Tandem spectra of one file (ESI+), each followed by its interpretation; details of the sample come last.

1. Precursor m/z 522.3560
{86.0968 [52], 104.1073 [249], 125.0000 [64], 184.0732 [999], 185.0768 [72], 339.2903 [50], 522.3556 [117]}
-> Level 3: LPC 18:1 | C26H52NO7P | [M+H]+. Observed at 400 s.
Peak assignments: 522.3556 C26H53NO7P+ (precursor); 339.2903 C21H39O3+; 184.0732 C5H15NO4P+; 125.0000 C2H6O4P+; 104.1073 C5H14NO+; 86.0968 C5H12N+

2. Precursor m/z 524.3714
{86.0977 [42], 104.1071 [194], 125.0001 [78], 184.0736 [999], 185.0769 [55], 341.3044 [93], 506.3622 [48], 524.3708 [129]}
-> LPC 18:0, C26H54NO7P, [M+H]+; lysophosphatidylcholine by its class-specific fragments. Observed at 427 s.
Peak assignments: 524.3708 C26H55NO7P+ (precursor); 506.3622 C26H53NO6P+ (loss of H2O); 341.3044 C21H41O3+; 184.0736 C5H15NO4P+; 125.0001 C2H6O4P+; 104.1071 C5H14NO+

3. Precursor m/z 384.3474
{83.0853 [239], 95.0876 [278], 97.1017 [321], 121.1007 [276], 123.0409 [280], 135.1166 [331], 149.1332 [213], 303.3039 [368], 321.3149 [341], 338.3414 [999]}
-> C23H46NO3+; most likely C23H45NO3 as [M+H]+. No structure assigned. Estimated probability 0.89. Observed at 508 s.
Chance of each structure for C23H45NO3 [M+H]+: 0.14 23-amino-23-oxotricosanoic acid, NC(=O)CCCCCCCCCCCCCCCCCCCCCC(=O)O; 0.86 not listed
Peak assignments: 338.3414 C22H44NO+ (loss of CH2O2); 321.3149 C22H41O+ (loss of CH5NO2); 303.3039 C22H39+ (loss of CH7NO3); 149.1332 C11H17+; 135.1166 C10H15+; 121.1007 C9H13+; 97.1017 C7H13+; 83.0853 C6H11+

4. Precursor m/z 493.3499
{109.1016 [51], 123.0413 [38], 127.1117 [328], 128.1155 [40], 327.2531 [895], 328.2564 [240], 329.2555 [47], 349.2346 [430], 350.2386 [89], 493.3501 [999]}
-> Best ion formula, uncertain: C27H50NaO6+. Observed at 579 s.
Peak assignments: 493.3501 C27H50NaO6+ (precursor); 349.2346 C19H34NaO4+; 327.2531 C19H35O4+; 127.1117 C8H15O+; 123.0413 C5H8NaO2+; 109.1016 C8H13+

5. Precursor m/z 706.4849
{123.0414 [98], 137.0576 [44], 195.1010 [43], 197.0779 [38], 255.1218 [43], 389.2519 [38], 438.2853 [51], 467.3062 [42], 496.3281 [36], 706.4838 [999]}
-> No confident match or formula. Observed at 685 s.

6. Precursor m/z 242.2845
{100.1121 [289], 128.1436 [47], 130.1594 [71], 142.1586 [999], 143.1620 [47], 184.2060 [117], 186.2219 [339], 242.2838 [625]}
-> Best structure, with high confidence: Tetrabutylammonium, CCCC[N+](CCCC)(CCCC)CCCC (C16H36N, [M]+). Likely class: Organonitrogen compounds. Estimated probability 0.97. Observed at 729 s.
Chance of each structure for C16H36N [M]+: 0.97 Tetrabutylammonium, CCCC[N+](CCCC)(CCCC)CCCC; 0.03 not listed
Peak assignments: 242.2838 C16H36N+ (precursor); 186.2219 C12H28N+ (loss of C4H8); 184.2060 C12H26N+ (loss of C4H10); 142.1586 C9H20N+; 130.1594 C8H20N+; 128.1436 C8H18N+; 100.1121 C6H14N+

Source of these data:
Source: Homo sapiens
Acquired on: maXis
Sample: material: milk feed; method: C18 RP-UHPLC, positive mode, Bruker maXis; clinical group: preterm infant
Data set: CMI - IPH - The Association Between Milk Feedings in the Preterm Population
